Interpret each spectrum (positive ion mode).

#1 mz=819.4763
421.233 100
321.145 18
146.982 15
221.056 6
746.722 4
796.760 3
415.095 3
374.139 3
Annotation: Ion formula C36H78NaO14P2+; adduct and structure open. Class: Organic phosphoric acids and derivatives. Estimated probability 0.99. RT 5.2 min.
Assigned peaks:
  421.233: C18H39NaO7P+
  321.145: C12H27NaO6P+
  221.056: C6H15NaO5P+

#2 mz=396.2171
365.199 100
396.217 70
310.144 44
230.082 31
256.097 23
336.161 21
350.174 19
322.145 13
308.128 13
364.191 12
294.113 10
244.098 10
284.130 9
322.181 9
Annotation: Tentative composition C24H30NO4+. Estimated probability 0.89. RT 5.2 min.
Assigned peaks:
  396.217: C24H30NO4+ (precursor)
  365.199: C23H27NO3+•
  364.191: C23H26NO3+ (CH4O lost)
  350.174: C22H24NO3+ (C2H6O lost)
  336.161: C21H22NO3+ (C3H8O lost)
  322.181: C21H24NO2+ (C3H6O2 lost)
  322.145: C20H20NO3+ (C4H10O lost)
  310.144: C19H20NO3+ (C5H10O lost)
  308.128: C19H18NO3+ (C5H12O lost)
  294.113: C18H16NO3+
  256.097: C15H14NO3+
  244.098: C14H14NO3+
  230.082: C13H12NO3+

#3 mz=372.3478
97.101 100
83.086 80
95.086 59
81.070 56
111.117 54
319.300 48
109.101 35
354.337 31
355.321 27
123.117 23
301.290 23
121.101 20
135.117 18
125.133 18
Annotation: Ion formula C22H46NO3+; adduct and structure open. Estimated probability 1.00. RT 5.3 min.
Assigned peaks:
  355.321: C22H43O3+ (NH3 lost)
  354.337: C22H44NO2+ (H2O lost)
  319.300: C22H39O+ (2 H2O + NH3 lost)
  301.290: C22H37+ (H9NO3 lost)
  135.117: C10H15+
  125.133: C9H17+
  123.117: C9H15+
  121.101: C9H13+
  111.117: C8H15+
  109.101: C8H13+
  97.101: C7H13+
  95.086: C7H11+
  83.086: C6H11+
  81.070: C6H9+

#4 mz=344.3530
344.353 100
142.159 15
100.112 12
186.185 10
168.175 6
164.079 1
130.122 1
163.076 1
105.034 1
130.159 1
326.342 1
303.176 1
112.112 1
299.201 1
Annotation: Likely formula C21H45NO2 ([M+H]+, ion C21H46NO2+). Estimated probability 0.88. RT 5.1 min.
Ranked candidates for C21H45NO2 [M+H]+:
  CCCCCCCCCCOCC(O)CN(CCCC)CCCC (in silico): 0.11
  something else: 0.89
Assigned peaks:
  344.353: C21H46NO2+ (precursor)
  326.342: C21H44NO+ (H2O lost)
  186.185: C11H24NO+
  168.175: C11H22N+
  142.159: C9H20N+
  130.159: C8H20N+
  130.122: C7H16NO+
  100.112: C6H14N+

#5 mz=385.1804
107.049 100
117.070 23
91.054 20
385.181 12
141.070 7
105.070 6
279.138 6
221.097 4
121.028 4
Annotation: Level 4: C26H25O3+. RT 4.9 min.
Assigned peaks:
  385.181: C26H25O3+ (precursor)
  279.138: C19H19O2+
  221.097: C16H13O+
  141.070: C11H9+
  117.070: C9H9+
  107.049: C7H7O+
  105.070: C8H9+
  91.054: C7H7+

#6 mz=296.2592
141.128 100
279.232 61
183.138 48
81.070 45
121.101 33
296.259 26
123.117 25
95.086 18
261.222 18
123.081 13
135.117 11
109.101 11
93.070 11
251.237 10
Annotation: Ion formula C18H34NO2+; adduct and structure open. Estimated probability 1.00. RT 5.0 min.
Assigned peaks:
  296.259: C18H34NO2+ (precursor)
  279.232: C18H31O2+ (NH3 lost)
  261.222: C18H29O+ (H2O + NH3 lost)
  251.237: C17H31O+ (CH3NO lost)
  183.138: C11H19O2+
  141.128: C9H17O+
  135.117: C10H15+
  123.117: C9H15+
  123.081: C8H11O+
  121.101: C9H13+
  109.101: C8H13+
  95.086: C7H11+
  93.070: C7H9+
  81.070: C6H9+

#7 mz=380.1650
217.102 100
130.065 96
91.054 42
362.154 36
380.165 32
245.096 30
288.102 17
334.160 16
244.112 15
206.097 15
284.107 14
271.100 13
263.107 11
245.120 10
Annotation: Ion formula C26H22NO2+; adduct and structure open. Estimated probability 0.98. RT 5.1 min.
Assigned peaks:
  380.165: C26H22NO2+ (precursor)
  362.154: C26H20NO+ (H2O lost)
  334.160: C25H20N+ (CH2O2 lost)
  288.102: C19H14NO2+ (C7H8 lost)
  284.107: C20H14NO+ (C6H8O lost)
  271.100: C19H13NO+•
  263.107: C18H15O2+
  245.120: C18H15N+•
  245.096: C18H13O+
  244.112: C18H14N+
  217.102: C17H13+
  206.097: C15H12N+
  130.065: C9H8N+
  91.054: C7H7+

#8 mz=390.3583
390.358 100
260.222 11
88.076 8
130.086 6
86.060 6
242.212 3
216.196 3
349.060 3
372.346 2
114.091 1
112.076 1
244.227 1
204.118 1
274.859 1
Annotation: Likely formula C22H47NO4 ([M+H]+, ion C22H48NO4+). Estimated probability 0.99. RT 5.0 min.
Ranked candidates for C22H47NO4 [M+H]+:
  1-[(2-hydroxy-3-octoxypropyl)amino]-3-octoxypropan-2-ol, CCCCCCCCOCC(O)CNCC(O)COCCCCCCCC: 0.10
  something else: 0.90
Assigned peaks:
  390.358: C22H48NO4+ (precursor)
  260.222: C14H30NO3+
  244.227: C14H30NO2+
  216.196: C12H26NO2+
  130.086: C6H12NO2+
  114.091: C6H12NO+
  112.076: C6H10NO+
  88.076: C4H10NO+
  86.060: C4H8NO+

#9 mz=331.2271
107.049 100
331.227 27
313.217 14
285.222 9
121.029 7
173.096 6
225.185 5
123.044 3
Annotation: Ion formula C21H31O3+; adduct and structure open. Estimated probability 0.99. RT 5.5 min.
Assigned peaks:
  331.227: C21H31O3+ (precursor)
  313.217: C21H29O2+ (H2O lost)
  285.222: C20H29O+ (CH2O2 lost)
  225.185: C14H25O2+
  173.096: C12H13O+
  121.029: C7H5O2+
  107.049: C7H7O+

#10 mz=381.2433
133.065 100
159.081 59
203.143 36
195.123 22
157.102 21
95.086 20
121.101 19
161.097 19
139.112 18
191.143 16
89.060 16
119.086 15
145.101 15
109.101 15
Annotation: Tentative composition C25H33O3+. Class: Prenol lipids. Estimated probability 0.76. RT 5.7 min.
Assigned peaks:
  203.143: C14H19O+
  191.143: C13H19O+
  161.097: C11H13O+
  159.081: C11H11O+
  157.102: C12H13+
  145.101: C11H13+
  139.112: C9H15O+
  133.065: C9H9O+
  121.101: C9H13+
  119.086: C9H11+
  109.101: C8H13+
  95.086: C7H11+

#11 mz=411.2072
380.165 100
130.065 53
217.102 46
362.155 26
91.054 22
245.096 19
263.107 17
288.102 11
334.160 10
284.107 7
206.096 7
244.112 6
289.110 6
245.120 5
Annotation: Likely formula C27H26N2O2 ([M+H]+, ion C27H27N2O2+). Estimated probability 0.94. RT 5.1 min.
Assigned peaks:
  380.165: C26H22NO2+ (CH5N lost)
  362.155: C26H20NO+ (CH7NO lost)
  334.160: C25H20N+ (C2H7NO2 lost)
  288.102: C19H14NO2+
  284.107: C20H14NO+
  263.107: C18H15O2+
  245.096: C18H13O+
  244.112: C18H14N+
  217.102: C17H13+
  206.096: C15H12N+
  130.065: C9H8N+
  91.054: C7H7+

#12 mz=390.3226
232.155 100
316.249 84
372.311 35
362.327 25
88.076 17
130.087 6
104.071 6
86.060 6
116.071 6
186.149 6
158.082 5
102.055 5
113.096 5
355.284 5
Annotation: Likely formula C21H43NO5 ([M+H]+, ion C21H44NO5+). Estimated probability 0.74. RT 5.3 min.
Assigned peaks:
  372.311: C21H42NO4+ (H2O lost)
  362.327: C20H44NO4+ (CO lost)
  355.284: C21H39O4+ (H2O + NH3 lost)
  316.249: C17H34NO4+ (C4H10O lost)
  232.155: C11H22NO4+
  186.149: C10H20NO2+
  158.082: C7H12NO3+
  130.087: C6H12NO2+
  116.071: C5H10NO2+
  113.096: C7H13O+
  104.071: C4H10NO2+
  102.055: C4H8NO2+
  88.076: C4H10NO+
  86.060: C4H8NO+

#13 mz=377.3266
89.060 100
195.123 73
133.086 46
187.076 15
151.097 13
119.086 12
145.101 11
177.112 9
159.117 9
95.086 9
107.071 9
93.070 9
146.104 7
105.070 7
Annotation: Likely formula C21H44O5 ([M+H]+, ion C21H45O5+). Class: Organooxygen compounds. Estimated probability 0.95. RT 6.2 min.
Ranked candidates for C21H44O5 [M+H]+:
  2-[2-[2-(2-tridecoxyethoxy)ethoxy]ethoxy]ethanol, CCCCCCCCCCCCCOCCOCCOCCOCCO: 0.51
  something else: 0.49
Assigned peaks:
  195.123: C8H19O5+
  159.117: C12H15+
  151.097: C6H15O4+
  145.101: C11H13+
  119.086: C9H11+
  107.071: C4H11O3+
  105.070: C8H9+
  95.086: C7H11+
  93.070: C7H9+

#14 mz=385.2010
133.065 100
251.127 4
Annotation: Ion formula C23H29O5+; adduct and structure open. Estimated probability 0.99. RT 5.0 min.
Assigned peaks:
  133.065: C9H9O+

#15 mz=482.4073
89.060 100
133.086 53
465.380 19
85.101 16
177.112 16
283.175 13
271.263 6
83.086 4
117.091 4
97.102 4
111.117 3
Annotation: Likely formula C25H52O7 ([M+NH4]+, ion C25H56NO7+). Class: Organooxygen compounds. Estimated probability 0.97. RT 6.3 min.
Ranked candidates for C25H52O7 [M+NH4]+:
  CCCCCCCCCCCCCOCCOCCOCCOCCOCCOCCO: 0.30
  CC(C)CCCCCCCCCCOCCOCCOCCOCCOCCOCCO: 0.09
  something else: 0.61
Assigned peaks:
  465.380: C25H53O7+ (NH3 lost)
  283.175: C12H27O7+
  85.101: C6H13+
  83.086: C6H11+

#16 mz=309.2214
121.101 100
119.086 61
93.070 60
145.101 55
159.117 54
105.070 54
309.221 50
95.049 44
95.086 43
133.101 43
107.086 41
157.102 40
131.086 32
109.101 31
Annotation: Ion formula C22H29O+; adduct and structure open. Estimated probability 0.97. RT 5.1 min.
Assigned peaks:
  309.221: C22H29O+ (precursor)
  159.117: C12H15+
  157.102: C12H13+
  145.101: C11H13+
  133.101: C10H13+
  131.086: C10H11+
  121.101: C9H13+
  119.086: C9H11+
  109.101: C8H13+
  107.086: C8H11+
  105.070: C8H9+
  95.086: C7H11+
  95.049: C6H7O+
  93.070: C7H9+

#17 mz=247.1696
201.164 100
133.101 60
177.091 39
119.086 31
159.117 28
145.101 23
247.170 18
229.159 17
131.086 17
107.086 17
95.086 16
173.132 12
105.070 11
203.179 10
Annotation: Ion formula C16H23O2+; adduct and structure open. Estimated probability 1.00. RT 6.3 min.
Assigned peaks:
  247.170: C16H23O2+ (precursor)
  229.159: C16H21O+ (H2O lost)
  203.179: C15H23+ (CO2 lost)
  201.164: C15H21+ (CH2O2 lost)
  177.091: C11H13O2+ (C5H10 lost)
  173.132: C13H17+ (C3H6O2 lost)
  159.117: C12H15+ (C4H8O2 lost)
  145.101: C11H13+
  133.101: C10H13+
  131.086: C10H11+
  119.086: C9H11+
  107.086: C8H11+
  105.070: C8H9+
  95.086: C7H11+

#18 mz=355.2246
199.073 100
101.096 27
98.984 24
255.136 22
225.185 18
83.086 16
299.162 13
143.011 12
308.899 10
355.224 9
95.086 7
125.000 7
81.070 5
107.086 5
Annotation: Likely formula C16H35O6P ([M+H]+, ion C16H36O6P+). Class: Organic phosphoric acids and derivatives. Estimated probability 0.97. RT 5.1 min.
Ranked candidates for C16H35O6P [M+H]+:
  CCCCOCCOP(=O)(OCCCC)OCCOCCCC (in silico): 0.22
  something else: 0.78
Assigned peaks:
  355.224: C16H36O6P+ (precursor)
  299.162: C12H28O6P+ (C4H8 lost)
  255.136: C10H24O5P+
  225.185: C14H25O2+
  199.073: C6H16O5P+
  143.011: C2H8O5P+
  125.000: C2H6O4P+
  107.086: C8H11+
  101.096: C6H13O+
  98.984: H4O4P+
  95.086: C7H11+
  83.086: C6H11+
  81.070: C6H9+

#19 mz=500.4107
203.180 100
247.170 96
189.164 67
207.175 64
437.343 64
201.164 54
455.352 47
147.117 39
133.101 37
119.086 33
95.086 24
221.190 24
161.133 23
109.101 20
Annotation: Ion formula C32H54NO3+; adduct and structure open. Estimated probability 0.99. RT 6.3 min.
Assigned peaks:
  455.352: C30H47O3+ (C2H7N lost)
  437.343: C30H45O2+ (C2H9NO lost)
  247.170: C16H23O2+
  221.190: C15H25O+
  207.175: C14H23O+
  203.180: C15H23+
  201.164: C15H21+
  189.164: C14H21+
  161.133: C12H17+
  147.117: C11H15+
  133.101: C10H13+
  119.086: C9H11+
  109.101: C8H13+
  95.086: C7H11+

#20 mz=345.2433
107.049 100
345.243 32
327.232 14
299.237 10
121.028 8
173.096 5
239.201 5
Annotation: Ion formula C22H33O3+; adduct and structure open. Estimated probability 0.99. RT 5.9 min.
Assigned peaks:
  345.243: C22H33O3+ (precursor)
  327.232: C22H31O2+ (H2O lost)
  299.237: C21H31O+ (CH2O2 lost)
  239.201: C15H27O2+
  173.096: C12H13O+
  121.028: C7H5O2+
  107.049: C7H7O+

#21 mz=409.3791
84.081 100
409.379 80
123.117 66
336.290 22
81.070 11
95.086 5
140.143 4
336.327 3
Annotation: Level 4: C25H49N2O2+. RT 5.8 min.
Assigned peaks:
  409.379: C25H49N2O2+ (precursor)
  336.290: C21H38NO2+ (C4H11N lost)
  123.117: C9H15+
  95.086: C7H11+
  84.081: C5H10N+
  81.070: C6H9+

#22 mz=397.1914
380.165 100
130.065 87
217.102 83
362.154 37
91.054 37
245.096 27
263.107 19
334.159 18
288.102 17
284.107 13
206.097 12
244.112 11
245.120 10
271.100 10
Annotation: Ion formula C26H25N2O2+; adduct and structure open. Estimated probability 0.98. RT 5.1 min.
Assigned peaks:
  380.165: C26H22NO2+ (NH3 lost)
  362.154: C26H20NO+ (H2O + NH3 lost)
  334.159: C25H20N+ (CH5NO2 lost)
  288.102: C19H14NO2+
  284.107: C20H14NO+
  271.100: C19H13NO+•
  263.107: C18H15O2+
  245.120: C18H15N+•
  245.096: C18H13O+
  244.112: C18H14N+
  217.102: C17H13+
  206.097: C15H12N+
  130.065: C9H8N+
  91.054: C7H7+

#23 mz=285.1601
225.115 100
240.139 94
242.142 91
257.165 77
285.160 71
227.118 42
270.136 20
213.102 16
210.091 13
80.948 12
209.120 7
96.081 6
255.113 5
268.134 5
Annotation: Likely formula C17H20N2O2 ([M+H]+, ion C17H21N2O2+). Estimated probability 0.74. RT 5.9 min.
Assigned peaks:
  285.160: C17H21N2O2+ (precursor)
  270.136: C16H18N2O2+•
  268.134: C17H18NO2+ (NH3 lost)
  257.165: C16H21N2O+ (CO lost)
  255.113: C15H15N2O2+ (C2H6 lost)
  242.142: C15H18N2O+•
  240.139: C16H18NO+ (CH3NO lost)
  227.118: C14H15N2O+ (C3H6O lost)
  225.115: C15H15NO+•
  213.102: C13H13N2O+ (C4H8O lost)
  210.091: C14H12NO+ (C3H9NO lost)
  96.081: C6H10N+

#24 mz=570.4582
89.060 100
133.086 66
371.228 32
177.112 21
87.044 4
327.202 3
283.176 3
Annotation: Likely formula C29H60O9 ([M+NH4]+, ion C29H64NO9+). Class: Organooxygen compounds. Estimated probability 0.96. RT 6.0 min.
Ranked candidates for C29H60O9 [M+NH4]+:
  CCCCCCCCCCCC(C)OCCOCCOCCOCCOCCOCCOCCOCCO: 0.26
  CCCCCCCCCCCCCOCCOCCOCCOCCOCCOCCOCCOCCO: 0.14
  CCCCCCCCCCC(CC)OCCOCCOCCOCCOCCOCCOCCOCCO (in silico): 0.04
  CCCCCCC(CCCCCC)OCCOCCOCCOCCOCCOCCOCCOCCO (in silico): 0.03
  something else: 0.53
Assigned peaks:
  371.228: C16H35O9+
  177.112: C8H17O4+
  133.086: C6H13O3+
  89.060: C4H9O2+

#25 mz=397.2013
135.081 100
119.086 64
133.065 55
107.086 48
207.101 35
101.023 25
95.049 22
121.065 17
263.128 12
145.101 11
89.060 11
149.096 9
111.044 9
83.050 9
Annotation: Ion formula C24H29O5+; adduct and structure open. Estimated probability 0.99. RT 5.5 min.
Assigned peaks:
  263.128: C15H19O4+
  207.101: C12H15O3+
  149.096: C10H13O+
  145.101: C11H13+
  135.081: C9H11O+
  133.065: C9H9O+
  121.065: C8H9O+
  119.086: C9H11+
  111.044: C6H7O2+
  107.086: C8H11+
  101.023: C4H5O3+
  95.049: C6H7O+
  83.050: C5H7O+

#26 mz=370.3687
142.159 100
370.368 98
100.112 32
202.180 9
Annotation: Likely formula C23H47NO2 ([M+H]+, ion C23H48NO2+). Class: Fatty Acyls. Estimated probability 0.99. RT 6.0 min.
Ranked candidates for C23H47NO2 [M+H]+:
  CCCCCCCCCCCCOC(=O)CCN(CCCC)CCCC (in silico): 0.15
  something else: 0.85
Assigned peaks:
  370.368: C23H48NO2+ (precursor)
  202.180: C11H24NO2+
  142.159: C9H20N+
  100.112: C6H14N+

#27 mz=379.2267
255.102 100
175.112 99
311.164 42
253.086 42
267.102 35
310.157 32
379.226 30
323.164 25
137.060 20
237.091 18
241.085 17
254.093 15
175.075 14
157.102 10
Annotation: Tentative composition C25H31O3+. Estimated probability 0.83. RT 5.5 min.
Assigned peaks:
  379.226: C25H31O3+ (precursor)
  323.164: C21H23O3+ (C4H8 lost)
  311.164: C20H23O3+ (C5H8 lost)
  310.157: C20H22O3+•
  267.102: C17H15O3+
  255.102: C16H15O3+
  253.086: C16H13O3+
  241.085: C15H13O3+
  237.091: C16H13O2+
  175.112: C12H15O+
  175.075: C11H11O2+
  157.102: C12H13+
  137.060: C8H9O2+

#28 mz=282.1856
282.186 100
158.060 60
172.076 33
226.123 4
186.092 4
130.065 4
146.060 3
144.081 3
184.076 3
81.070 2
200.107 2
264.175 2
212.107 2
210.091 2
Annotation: Likely formula C19H23NO ([M+H]+, ion C19H24NO+). Estimated probability 0.96. RT 5.5 min.
Assigned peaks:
  282.186: C19H24NO+ (precursor)
  226.123: C15H16NO+ (C4H8 lost)
  186.092: C12H12NO+ (C7H12 lost)
  184.076: C12H10NO+ (C7H14 lost)
  172.076: C11H10NO+
  158.060: C10H8NO+
  146.060: C9H8NO+
  144.081: C10H10N+
  130.065: C9H8N+
  81.070: C6H9+

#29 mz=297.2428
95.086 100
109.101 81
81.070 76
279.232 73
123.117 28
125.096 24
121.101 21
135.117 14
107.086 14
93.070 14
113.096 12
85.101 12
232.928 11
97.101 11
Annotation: Ion formula C18H33O3+; adduct and structure open. Estimated probability 1.00. RT 5.5 min.
Assigned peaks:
  279.232: C18H31O2+ (H2O lost)
  135.117: C10H15+
  125.096: C8H13O+
  123.117: C9H15+
  121.101: C9H13+
  113.096: C7H13O+
  109.101: C8H13+
  107.086: C8H11+
  97.101: C7H13+
  95.086: C7H11+
  93.070: C7H9+
  85.101: C6H13+
  81.070: C6H9+

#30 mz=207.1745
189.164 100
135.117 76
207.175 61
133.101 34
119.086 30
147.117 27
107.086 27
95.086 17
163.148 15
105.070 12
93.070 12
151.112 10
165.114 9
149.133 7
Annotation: Ion formula C14H23O+; adduct and structure open. Estimated probability 1.00. RT 6.3 min.
Assigned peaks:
  207.175: C14H23O+ (precursor)
  189.164: C14H21+ (H2O lost)
  163.148: C12H19+ (C2H4O lost)
  151.112: C10H15O+ (C4H8 lost)
  149.133: C11H17+ (C3H6O lost)
  147.117: C11H15+ (C3H8O lost)
  135.117: C10H15+ (C4H8O lost)
  133.101: C10H13+ (C4H10O lost)
  119.086: C9H11+ (C5H12O lost)
  107.086: C8H11+
  105.070: C8H9+
  95.086: C7H11+
  93.070: C7H9+

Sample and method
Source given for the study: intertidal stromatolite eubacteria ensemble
Acquired on: Q Exactive
Preparation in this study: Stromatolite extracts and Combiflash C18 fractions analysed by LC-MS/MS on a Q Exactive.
Sample metadata: setting: intertidal pool
Title: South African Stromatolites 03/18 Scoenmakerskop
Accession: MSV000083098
